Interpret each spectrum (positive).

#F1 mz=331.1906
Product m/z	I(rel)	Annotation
331.191	100	precursor
313.180	68	C20H25O3+ (loss of H2O)
313.144	28
295.170	23	C20H23O2+ (loss of 2 H2O)
285.185	40	C19H25O2+ (loss of CH2O2)
285.148	22	C18H21O3+ (loss of C2H6O)
271.170	18	C18H23O2+ (loss of C2H4O2)
271.133	24	C17H19O3+ (loss of C3H8O)
267.174	19	C19H23O+ (loss of CH2O2 + H2O)
243.139	17
225.128	21	C16H17O+
211.111	18	C15H15O+
197.133	19	C15H17+
187.112	17	C13H15O+
185.133	20	C14H17+
173.097	16	C12H13O+
171.116	20	C13H15+
159.117	17	C12H15+
133.101	21	C10H13+
119.086	17	C9H11+
109.065	17	C7H9O+
107.085	18	C8H11+
Composition C20H27O4+; not identified further. Confidence 1.00. RT 504 s.

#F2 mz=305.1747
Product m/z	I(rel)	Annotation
305.175	100	precursor
287.164	62	C18H23O3+ (loss of H2O)
269.154	33	C18H21O2+ (loss of 2 H2O)
259.170	49	C17H23O2+ (loss of CH2O2)
259.133	23	C16H19O3+ (loss of C2H6O)
245.153	32	C16H21O2+ (loss of C2H4O2)
245.118	19	C15H17O3+ (loss of C3H8O)
241.159	21	C17H21O+ (loss of CH2O2 + H2O)
227.144	25	C16H19O+ (loss of C2H6O3)
217.123	18	C14H17O2+ (loss of C4H8O2)
199.148	17	C15H19+
189.092	19	C12H13O2+
185.132	18	C14H17+
173.132	21	C13H17+
171.117	19	C13H15+
161.096	17	C11H13O+
159.116	26	C12H15+
157.101	29	C12H13+
145.101	22	C11H13+
133.101	25	C10H13+
119.085	20	C9H11+
109.065	18	C7H9O+
Composition C18H25O4+; not identified further. Confidence 1.00. RT 507 s.

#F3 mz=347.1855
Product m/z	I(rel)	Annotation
347.185	100	precursor
329.175	61	C20H25O4+ (loss of H2O)
329.137	12
311.165	27	C20H23O3+ (loss of 2 H2O)
301.180	26	C19H25O3+ (loss of CH2O2)
287.165	18	C18H23O3+ (loss of C2H4O2)
283.169	28	C19H23O2+ (loss of CH2O2 + H2O)
269.154	25	C18H21O2+ (loss of C2H6O3)
255.137	13	C17H19O2+ (loss of C3H8O3)
241.159	14	C17H21O+
227.144	15	C16H19O+
209.133	15	C16H17+
199.112	14	C14H15O+
171.117	15	C13H15+
161.096	14	C11H13O+
157.101	15	C12H13+
145.102	12	C11H13+
133.101	18	C10H13+
131.085	12	C10H11+
121.101	14	C9H13+
109.065	12	C7H9O+
107.086	14	C8H11+
Composition C20H27O5+; not identified further. Confidence 0.99. RT 508 s.

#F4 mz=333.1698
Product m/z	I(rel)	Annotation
333.169	100	precursor
315.195	36
315.159	56	C19H23O4+ (loss of H2O)
297.185	21
297.149	19	C19H21O3+ (loss of 2 H2O)
287.164	53	C18H23O3+ (loss of CH2O2)
273.149	29	C17H21O3+ (loss of C2H4O2)
269.154	38	C18H21O2+ (loss of CH2O2 + H2O)
259.169	27	C17H23O2+ (loss of C2H2O3)
255.139	21
241.160	19	C17H21O+ (loss of C2H4O4)
227.143	32	C16H19O+
213.127	26	C15H17O+
209.132	20	C16H17+
185.133	18	C14H17+
171.117	35	C13H15+
159.117	18	C12H15+
157.101	33	C12H13+
133.101	23	C10H13+
119.086	19	C9H11+
107.086	23	C8H11+
105.070	24	C8H9+
Composition C19H25O5+; not identified further. Confidence 1.00. RT 510 s.

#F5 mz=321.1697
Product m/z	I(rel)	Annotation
321.169	100	precursor
303.195	32
303.159	51	C18H23O4+ (loss of H2O)
285.185	19
285.149	23	C18H21O3+ (loss of 2 H2O)
275.199	20
275.164	37	C17H23O3+ (loss of CH2O2)
261.149	25	C16H21O3+ (loss of C2H4O2)
257.154	38	C17H21O2+ (loss of CH2O2 + H2O)
243.137	26	C16H19O2+ (loss of C2H6O3)
229.160	16	C16H21O+ (loss of C2H4O4)
187.112	21	C13H15O+
173.132	20	C13H17+
173.096	18	C12H13O+
159.117	19	C12H15+
157.101	18	C12H13+
145.101	20	C11H13+
133.101	23	C10H13+
123.080	17	C8H11O+
119.086	21	C9H11+
109.101	16	C8H13+
107.085	18	C8H11+
Ion C18H25O5+, likely [M+H]+ of C18H24O5; structure open. Confidence 0.87. RT 510 s.

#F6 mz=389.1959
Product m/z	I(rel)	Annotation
389.197	100	precursor
371.185	27	C22H27O5+ (loss of H2O)
357.169	9	C21H25O5+ (loss of CH4O)
353.174	10	C22H25O4+ (loss of 2 H2O)
343.190	12	C21H27O4+ (loss of CH2O2)
325.216	9
325.180	18	C21H25O3+ (loss of CH2O2 + H2O)
311.165	10	C20H23O3+ (loss of C2H6O3)
297.185	16	C20H25O2+ (loss of C2H4O4)
237.165	9	C18H21+
227.144	9	C16H19O+
223.149	9	C17H19+
211.112	12	C15H15O+
195.117	10	C15H15+
171.117	11	C13H15+
161.097	11	C11H13O+
159.081	10	C11H11O+
157.101	12	C12H13+
133.101	12	C10H13+
119.086	10	C9H11+
107.086	10	C8H11+
95.086	11	C7H11+
Composition C22H29O6+; not identified further. Confidence 1.00. RT 511 s.

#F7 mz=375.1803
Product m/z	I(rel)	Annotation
375.179	100	precursor
357.207	19
357.170	24	C21H25O5+ (loss of H2O)
339.197	12
339.159	14	C21H23O4+ (loss of 2 H2O)
331.191	22	C20H27O4+ (loss of CO2)
329.176	18	C20H25O4+ (loss of CH2O2)
315.158	11
311.198	11
311.165	19	C20H23O3+ (loss of CH2O2 + H2O)
297.183	12
297.150	11
283.171	13	C19H23O2+ (loss of C2H4O4)
269.154	19	C18H21O2+
251.144	11	C18H19O+
209.133	14	C16H17+
197.133	12	C15H17+
171.117	12	C13H15+
145.101	11	C11H13+
133.102	10	C10H13+
121.101	11	C9H13+
119.086	12	C9H11+
Ion formula probably C21H27O6+. Confidence 0.75. RT 512 s.

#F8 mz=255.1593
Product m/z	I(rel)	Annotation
255.160	8	precursor
195.138	100	C12H19O2+ (loss of C2H4O2)
191.143	4	C13H19O+ (loss of CH2O2 + H2O)
167.143	8	C11H19O+ (loss of C3H4O3)
151.148	12	C11H19+
149.133	11	C11H17+
139.075	13	C8H11O2+
137.096	9	C9H13O+
135.081	5	C9H11O+
125.096	6	C8H13O+
123.117	4
123.080	4
121.102	3
111.081	4
109.101	21	C8H13+
95.086	6	C7H11+
83.086	3
Composition C14H23O4+; not identified further. Confidence 0.99. RT 512 s.

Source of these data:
Source given for the study: environmental samples
Mass spectrometer: Q Exactive
Preparation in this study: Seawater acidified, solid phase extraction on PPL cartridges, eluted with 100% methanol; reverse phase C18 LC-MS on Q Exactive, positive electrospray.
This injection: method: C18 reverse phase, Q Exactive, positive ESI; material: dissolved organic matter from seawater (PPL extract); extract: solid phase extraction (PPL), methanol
Dataset: Lab ETNP 2017 and 2018
